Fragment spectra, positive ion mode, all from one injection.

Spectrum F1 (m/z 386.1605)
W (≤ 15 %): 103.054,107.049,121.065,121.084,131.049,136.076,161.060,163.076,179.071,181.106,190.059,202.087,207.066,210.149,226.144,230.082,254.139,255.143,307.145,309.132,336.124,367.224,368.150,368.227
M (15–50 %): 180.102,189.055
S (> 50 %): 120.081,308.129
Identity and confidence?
Ion C21H24NO6+, likely [M+H]+ of C21H23NO6; structure open. Likely class: Carboxylic acids and derivatives. Confidence 1.00. Observed at 4.5 min.
Structure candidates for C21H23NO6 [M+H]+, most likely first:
10% COC(=O)C(Cc1ccccc1)NC(=O)C(CC(=O)O)Cc1ccc(O)cc1 (in silico)
90% none of these
Fragment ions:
368.150: C21H22NO5+ (H2O lost)
336.124: C20H18NO4+ (CH6O2 lost)
308.129: C19H18NO3+ (C2H6O3 lost)
254.139: C13H20NO4+ (C8H4O2 lost)
202.087: C12H12NO2+ (C9H12O4 lost)
189.055: C11H9O3+ (C10H15NO3 lost)
180.102: C10H14NO2+
161.060: C10H9O2+
107.049: C7H7O+

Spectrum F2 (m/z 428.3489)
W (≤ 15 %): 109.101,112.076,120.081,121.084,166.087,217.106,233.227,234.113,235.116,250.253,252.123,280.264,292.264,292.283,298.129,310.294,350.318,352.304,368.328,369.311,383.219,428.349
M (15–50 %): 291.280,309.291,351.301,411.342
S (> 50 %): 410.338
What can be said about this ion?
Best ion formula, uncertain: C23H46N3O4+. Confidence 0.51. Observed at 4.7 min.
Fragment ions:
428.349: precursor
410.338: C23H44N3O3+ (H2O lost)
368.328: C21H42N3O2+ (C2H4O2 lost)
351.301: C21H39N2O2+ (C2H7NO2 lost)
309.291: C19H37N2O+ (C4H9NO3 lost)
292.264: C19H34NO+ (C4H12N2O3 lost)
291.280: C19H35N2+ (C4H11NO4 lost)
250.253: C17H32N+ (C6H14N2O4 lost)

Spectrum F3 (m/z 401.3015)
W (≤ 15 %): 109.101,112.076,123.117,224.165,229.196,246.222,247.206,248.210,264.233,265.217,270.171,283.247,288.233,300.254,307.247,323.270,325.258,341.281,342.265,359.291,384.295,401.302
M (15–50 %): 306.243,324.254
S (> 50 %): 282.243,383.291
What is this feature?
Ion C21H41N2O5+; neutral C21H40N2O5, RDBE 3; structure open. Observed at 4.7 min.
Fragment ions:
401.302: precursor
383.291: C21H39N2O4+ (H2O lost)
324.254: C19H34NO3+ (C2H7NO2 lost)
306.243: C19H32NO2+ (C2H9NO3 lost)
288.233: C19H30NO+ (C2H11NO4 lost)
282.243: C17H32NO2+ (C4H9NO3 lost)
265.217: C17H29O2+ (C4H12N2O3 lost)
264.233: C17H30NO+ (C4H11NO4 lost)

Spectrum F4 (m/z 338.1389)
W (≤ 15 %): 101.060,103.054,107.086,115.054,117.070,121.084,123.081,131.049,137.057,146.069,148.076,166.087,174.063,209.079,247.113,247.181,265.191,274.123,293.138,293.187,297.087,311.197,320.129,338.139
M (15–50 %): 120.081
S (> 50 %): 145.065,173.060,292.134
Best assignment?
The ion is C20H20NO4+. Likely class: Carboxylic acids and derivatives. Confidence 1.00. Observed at 4.9 min.
Fragment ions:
338.139: precursor
320.129: C20H18NO3+ (H2O lost)
292.134: C19H18NO2+ (CH2O2 lost)
274.123: C19H16NO+ (CH2O2 + H2O lost)
173.060: C11H9O2+ (C9H11NO2 lost)
166.087: C9H12NO2+ (C11H8O2 lost)
145.065: C10H9O+ (C10H11NO3 lost)
117.070: C9H9+

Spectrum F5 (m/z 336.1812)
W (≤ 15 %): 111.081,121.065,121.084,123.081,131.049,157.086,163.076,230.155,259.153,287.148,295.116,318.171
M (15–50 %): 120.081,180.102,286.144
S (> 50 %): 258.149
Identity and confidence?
Ion C18H26NO5+, likely [M+H]+ of C18H25NO5; structure open. Likely class: Carboxylic acids and derivatives. Confidence 0.99. Observed at 5.4 min.
Structure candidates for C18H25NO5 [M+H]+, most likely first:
14% COC(=O)C(Cc1ccccc1)NC(=O)C(CC(=O)O)CC(C)C (in silico)
86% none of these
Fragment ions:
318.171: C18H24NO4+ (H2O lost)
286.144: C17H20NO3+ (CH6O2 lost)
258.149: C16H20NO2+ (C2H6O3 lost)
180.102: C10H14NO2+ (C8H12O3 lost)

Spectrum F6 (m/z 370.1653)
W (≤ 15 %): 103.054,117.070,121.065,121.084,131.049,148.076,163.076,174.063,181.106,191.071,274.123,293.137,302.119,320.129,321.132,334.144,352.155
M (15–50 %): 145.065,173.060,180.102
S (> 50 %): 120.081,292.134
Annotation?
The ion is C21H24NO5+. Likely class: Carboxylic acids and derivatives. Confidence 1.00. Observed at 5.5 min.
Fragment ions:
352.155: C21H22NO4+ (H2O lost)
320.129: C20H18NO3+ (CH6O2 lost)
292.134: C19H18NO2+ (C2H6O3 lost)
180.102: C10H14NO2+ (C11H10O3 lost)
173.060: C11H9O2+ (C10H15NO3 lost)
163.076: C10H11O2+
145.065: C10H9O+
121.065: C8H9O+

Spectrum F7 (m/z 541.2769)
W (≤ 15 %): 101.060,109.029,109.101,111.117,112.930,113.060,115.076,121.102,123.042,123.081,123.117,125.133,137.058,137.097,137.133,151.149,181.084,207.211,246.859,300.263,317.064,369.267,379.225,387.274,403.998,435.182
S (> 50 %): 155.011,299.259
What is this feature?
The ion is C24H46O11P+. Another ion of the same compound would help confirm this. Confidence 0.94. Observed at 6.9 min.
Fragment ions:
387.274: C21H39O6+ (C3H7O5P lost)
379.225: C18H36O6P+ (C6H10O5 lost)
317.064: C9H18O10P+
299.259: C18H35O3+
207.211: C15H27+
155.011: C3H8O5P+
137.133: C10H17+
125.133: C9H17+
123.117: C9H15+
123.081: C8H11O+
121.102: C9H13+
115.076: C6H11O2+
113.060: C6H9O2+
109.101: C8H13+
109.029: C6H5O2+
101.060: C5H9O2+

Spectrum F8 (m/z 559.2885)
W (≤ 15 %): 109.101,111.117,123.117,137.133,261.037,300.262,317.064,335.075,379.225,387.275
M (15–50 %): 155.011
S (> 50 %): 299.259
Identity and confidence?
The ion is C24H48O12P+. Likely class: Glycerophospholipids. Confidence 0.99. Observed at 6.9 min.
Fragment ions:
299.259: C18H35O3+
155.011: C3H8O5P+

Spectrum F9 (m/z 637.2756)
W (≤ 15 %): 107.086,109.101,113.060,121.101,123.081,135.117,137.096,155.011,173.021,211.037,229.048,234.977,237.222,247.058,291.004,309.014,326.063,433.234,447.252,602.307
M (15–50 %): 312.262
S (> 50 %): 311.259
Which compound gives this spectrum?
The ion is C27H51KO12P+. Another ion of the same compound would help confirm this. Confidence 0.91. Observed at 7.0 min.
Fragment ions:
311.259: C19H35O3+

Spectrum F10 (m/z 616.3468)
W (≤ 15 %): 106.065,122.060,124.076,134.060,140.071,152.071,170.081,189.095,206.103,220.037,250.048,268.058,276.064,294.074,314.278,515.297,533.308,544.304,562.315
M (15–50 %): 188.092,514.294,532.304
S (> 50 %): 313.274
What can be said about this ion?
Ion C27H55NO12P+, likely [M+H]+ of C27H54NO12P; structure open. Likely class: Glycerophospholipids. Confidence 0.91. Observed at 7.0 min.
Structure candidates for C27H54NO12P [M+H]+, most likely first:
41% CCCCCCCCCCCCCCCC(=O)OCC(O)COP(=O)(O)OCCNCC1(O)OCC(O)C(O)C1O
13% CCCCCCCCCCCCCCCC(=O)OC(CO)COP(=O)(O)OCCNCC1(O)OCC(O)C(O)C1O
46% none of these
Fragment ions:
532.304: C26H47NO8P+ (CH8O4 lost)
514.294: C26H45NO7P+ (CH10O5 lost)
313.274: C19H37O3+
220.037: C7H11NO5P+
206.103: C8H16NO5+
188.092: C8H14NO4+
152.071: C8H10NO2+
140.071: C7H10NO2+
122.060: C7H8NO+

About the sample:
Organism or sample type: Streptomyces sp. BK447
Instrument: Q Exactive
This injection: material: culture supernatant; method: C18 reverse phase, positive mode, Q Exactive; extract: methanol-water (1:1); medium: R2A; strain: Streptomyces sp. BK447
Title: Populus trees 153 microbial isolates
Accession: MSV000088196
